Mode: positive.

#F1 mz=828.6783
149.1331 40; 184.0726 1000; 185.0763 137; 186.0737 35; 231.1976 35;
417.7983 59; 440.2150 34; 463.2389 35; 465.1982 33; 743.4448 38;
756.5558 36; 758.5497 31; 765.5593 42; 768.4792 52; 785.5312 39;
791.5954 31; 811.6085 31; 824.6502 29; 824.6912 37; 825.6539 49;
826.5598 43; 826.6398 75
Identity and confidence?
Lipid: PC O-40:2 (C48H94NO7P, [M+H]+). Only the total of carbons and double bonds is known. tR 11.6 min.

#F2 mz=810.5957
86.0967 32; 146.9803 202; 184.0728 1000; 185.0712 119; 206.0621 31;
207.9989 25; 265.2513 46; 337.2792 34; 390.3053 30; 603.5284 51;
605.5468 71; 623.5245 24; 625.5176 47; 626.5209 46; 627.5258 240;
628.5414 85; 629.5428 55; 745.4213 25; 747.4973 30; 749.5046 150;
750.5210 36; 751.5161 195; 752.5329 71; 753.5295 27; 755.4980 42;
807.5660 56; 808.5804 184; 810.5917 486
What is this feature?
Composition C44H86NNaO8P+; not identified further. tR 11.9 min.
Fragment ions: 810.5917 = C44H86NNaO8P+ precursor | 625.5176 = C41H69O4+ (C3H17NNaO4P lost) | 265.2513 = C18H33O+ | 146.9803 = C2H5NaO4P+

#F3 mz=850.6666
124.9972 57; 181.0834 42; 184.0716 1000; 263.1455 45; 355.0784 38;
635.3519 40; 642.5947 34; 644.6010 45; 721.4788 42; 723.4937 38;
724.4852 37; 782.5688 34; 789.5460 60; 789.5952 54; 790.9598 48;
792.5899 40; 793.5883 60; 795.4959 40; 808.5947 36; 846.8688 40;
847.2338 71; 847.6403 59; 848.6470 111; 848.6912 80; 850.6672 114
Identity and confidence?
[M+H]+ of PC O-42:5, C50H92NO7P (rule-based lipid annotation). Only the total of carbons and double bonds is known. tR 12.1 min.
Fragment ions: 850.6672 = C50H93NO7P+ precursor | 792.5899 = C46H83NO7P+ (C4H10 lost)

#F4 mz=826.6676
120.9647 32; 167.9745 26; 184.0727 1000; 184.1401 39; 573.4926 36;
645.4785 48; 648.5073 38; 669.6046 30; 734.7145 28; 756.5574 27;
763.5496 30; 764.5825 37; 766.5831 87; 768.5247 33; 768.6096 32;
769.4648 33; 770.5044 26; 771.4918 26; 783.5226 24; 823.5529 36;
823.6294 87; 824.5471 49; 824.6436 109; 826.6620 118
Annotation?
ether phosphatidylcholine; PC O-40:3; C48H92NO7P; [M+H]+. tR 12.2 min.
Fragment ions: 826.6620 = C48H93NO7P+ precursor | 645.4785 = C36H70O7P+ (C12H23N lost)

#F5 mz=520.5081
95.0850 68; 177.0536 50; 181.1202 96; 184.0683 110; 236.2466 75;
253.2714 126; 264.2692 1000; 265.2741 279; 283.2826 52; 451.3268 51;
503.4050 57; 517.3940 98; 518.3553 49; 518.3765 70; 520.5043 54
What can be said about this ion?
[M+H-H2O]+ of Cer 18:1;O2/16:0, C34H67NO3 (rule-based lipid annotation). Double-bond positions are not determined. tR 12.5 min.
Fragment ions: 520.5043 = C34H66NO2+ precursor | 95.0850 = C7H11+

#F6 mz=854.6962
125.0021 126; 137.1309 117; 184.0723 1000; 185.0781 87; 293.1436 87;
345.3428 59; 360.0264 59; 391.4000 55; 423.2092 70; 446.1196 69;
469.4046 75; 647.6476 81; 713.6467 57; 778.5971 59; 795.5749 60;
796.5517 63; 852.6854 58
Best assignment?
Level 3: PC O-42:3 | C50H96NO7P | [M+H]+. Sum composition; the individual chains are not resolved. tR 12.8 min.
Fragment ions: 647.6476 = C47H83+ | 469.4046 = C32H53O2+ | 137.1309 = C10H17+

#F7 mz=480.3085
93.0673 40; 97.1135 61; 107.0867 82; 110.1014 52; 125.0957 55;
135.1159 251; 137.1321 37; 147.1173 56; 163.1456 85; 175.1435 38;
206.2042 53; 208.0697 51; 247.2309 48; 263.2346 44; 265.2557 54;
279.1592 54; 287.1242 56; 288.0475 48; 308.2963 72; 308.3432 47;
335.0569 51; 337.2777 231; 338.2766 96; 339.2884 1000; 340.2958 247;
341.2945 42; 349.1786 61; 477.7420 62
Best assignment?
Level 3: LPE 18:1 | C23H46NO7P | [M+H]+. The chain is known only by its carbons and double bonds. tR 13.2 min.
Fragment ions: 339.2884 = C21H39O3+ (C2H8NO4P lost) | 287.1242 = C10H24O7P+ (C13H23N lost) | 263.2346 = C18H31O+ | 135.1159 = C10H15+ | 125.0957 = C8H13O+

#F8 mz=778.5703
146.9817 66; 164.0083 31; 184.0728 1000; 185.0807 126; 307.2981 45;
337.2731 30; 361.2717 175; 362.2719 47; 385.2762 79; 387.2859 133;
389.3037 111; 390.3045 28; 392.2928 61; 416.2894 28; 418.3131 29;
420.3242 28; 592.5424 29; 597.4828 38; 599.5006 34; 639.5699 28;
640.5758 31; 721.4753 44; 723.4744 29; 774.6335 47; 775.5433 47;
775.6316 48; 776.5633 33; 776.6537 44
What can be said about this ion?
C45H81NO7P+; most likely C45H80NO7P as [M+H]+. No structure assigned. tR 13.3 min.
Fragment ions: 389.3037 = C25H41O3+ | 387.2859 = C25H39O3+ | 361.2717 = C23H37O3+ | 307.2981 = C21H39O+ | 185.0807 = C9H13O4+

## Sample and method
Species: Homo sapiens
Acquired on: maXis
Study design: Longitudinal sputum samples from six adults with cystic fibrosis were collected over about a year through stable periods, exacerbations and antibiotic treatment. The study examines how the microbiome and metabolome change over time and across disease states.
Extract: ethyl acetate and methanol
Material: sputum
Clinical group: cystic fibrosis
Method: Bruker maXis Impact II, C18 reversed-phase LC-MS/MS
Data set: Longitudinal CF Sputum Samples
Repository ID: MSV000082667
